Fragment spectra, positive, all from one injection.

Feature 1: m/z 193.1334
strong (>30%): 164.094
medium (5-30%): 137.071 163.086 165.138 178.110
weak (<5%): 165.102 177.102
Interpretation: Ion C11H17N2O+, likely [M+H]+ of C11H16N2O; structure open. Likely class: Pyrrolopyrazines. (p = 0.91). It comes off at 894 s.
Fragment ions: 165.138 = C10H17N2+ (CO lost) | 165.102 = C9H13N2O+ (C2H4 lost) | 163.086 = C9H11N2O+ (C2H6 lost) | 137.071 = C7H9N2O+ (C4H8 lost)
Candidates for C11H16N2O [M+H]+, with the chance of each: Le-pyrrolopyrazine C, CCC(C)c1ncc2n(c1=O)CCC2: 0.36 | other: 0.64

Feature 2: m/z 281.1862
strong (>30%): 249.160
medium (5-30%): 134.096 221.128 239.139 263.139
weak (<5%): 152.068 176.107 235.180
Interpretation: Ion formula C15H25N2O3+; adduct and structure open. (p = 0.99). It comes off at 903 s.
Fragment ions: 249.160 = C14H21N2O2+ (CH4O lost) | 239.139 = C12H19N2O3+ (C3H6 lost) | 221.128 = C12H17N2O2+ (C3H8O lost) | 176.107 = C11H14NO+ (C4H11NO2 lost) | 134.096 = C9H12N+ (C6H13NO3 lost)

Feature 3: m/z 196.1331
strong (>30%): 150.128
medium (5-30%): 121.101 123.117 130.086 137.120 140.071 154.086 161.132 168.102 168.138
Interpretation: Ion formula C11H18NO2+; adduct and structure open. (p = 1.00). It comes off at 950 s.
Fragment ions: 168.138 = C10H18NO+ (CO lost) | 168.102 = C9H14NO2+ (C2H4 lost) | 154.086 = C8H12NO2+ (C3H6 lost) | 150.128 = C10H16N+ (CH2O2 lost) | 140.071 = C7H10NO2+ (C4H8 lost) | 130.086 = C6H12NO2+ (C5H6 lost) | 123.117 = C9H15+ (C2H3NO2 lost) | 121.101 = C9H13+ (C2H5NO2 lost)

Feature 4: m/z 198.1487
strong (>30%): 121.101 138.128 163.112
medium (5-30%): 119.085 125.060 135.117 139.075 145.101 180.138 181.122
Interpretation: Ion formula C11H20NO2+; adduct and structure open. (p = 1.00). It comes off at 959 s.
Fragment ions: 181.122 = C11H17O2+ (NH3 lost) | 180.138 = C11H18NO+ (H2O lost) | 163.112 = C11H15O+ (H2O + NH3 lost) | 145.101 = C11H13+ (2 H2O + NH3 lost) | 139.075 = C8H11O2+ (C3H9N lost) | 138.128 = C9H16N+ (C2H4O2 lost) | 135.117 = C10H15+ (CH5NO2 lost) | 125.060 = C7H9O2+ (C4H11N lost) | 121.101 = C9H13+ (C2H7NO2 lost) | 119.085 = C9H11+ (C2H9NO2 lost)

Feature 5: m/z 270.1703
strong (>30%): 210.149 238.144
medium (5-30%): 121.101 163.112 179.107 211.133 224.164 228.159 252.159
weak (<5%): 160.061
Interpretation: Ion C14H24NO4+, likely [M+H]+ of C14H23NO4; structure open. (p = 0.91). It comes off at 962 s.
Fragment ions: 252.159 = C14H22NO3+ (H2O lost) | 238.144 = C13H20NO3+ (CH4O lost) | 228.159 = C12H22NO3+ (C2H2O lost) | 224.164 = C13H22NO2+ (CH2O2 lost) | 211.133 = C12H19O3+ (C2H5NO lost) | 210.149 = C12H20NO2+ (C2H4O2 lost) | 179.107 = C11H15O2+ (C3H9NO2 lost) | 163.112 = C11H15O+ (C3H9NO3 lost) | 160.061 = C6H10NO4+ (C8H14 lost) | 121.101 = C9H13+ (C5H11NO4 lost)

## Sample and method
Source: Actinomycetes
Study design: Actinomycete strains were extracted with different solvents and profiled by LC-MS/MS to mine peptides and other novel compounds. The design compares extracts of several strains and extraction fractions.
Preparation in this study: Actinomycete culture extracts (ethyl acetate, DCM/MeOH and other fractions); UltiMate 3000 UPLC with Bruker Maxis Q-TOF, ESI.
This injection: extract: dichloromethane/methanol
Dataset: T ISH SEVEN STRAIN MODELLING
